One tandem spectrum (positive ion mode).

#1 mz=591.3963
86.0596 0.13 [C4H8NO+], 93.0693 0.03 [C7H9+], 105.0692 0.03 [C8H9+], 107.0848 0.03 [C8H11+], 119.0847 0.04 [C9H11+], 124.0749 0.04 [C7H10NO+], 131.0847 0.03 [C10H11+], 133.1002 0.06 [C10H13+], 145.1003 0.03 [C11H13+], 152.0697 0.03 [C8H10NO2+], 170.0800 0.03 [C8H12NO3+], 171.1157 0.03 [C13H15+], 173.1314 0.04 [C13H17+], 189.1263 0.03 [C13H17O+], 191.1417 0.04 [C13H19O+], 262.1787 0.04 [C16H24NO2+], 276.1938 0.04 [C17H26NO2+], 280.1890 0.06 [C16H26NO3+], 294.2048 0.03 [C17H28NO3+], 555.3768 0.06 [C33H51N2O5+], 573.3871 0.27 [C33H53N2O6+], 591.3979 1.00 [precursor]
Annotation: Best ion formula, uncertain: C33H55N2O7+. tR 6.5 min.

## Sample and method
Source given for the study: environmental samples
Instrument: Q Exactive
Preparation in this study: PPL solid-phase extraction of seawater and aerosol samples, methanol elution, LC-MS on Q Exactive.
This injection: extract: PPL solid-phase extraction, methanol elution; time: bloom 1
Title: IIN - MART2018 Sea Spray Aerosol
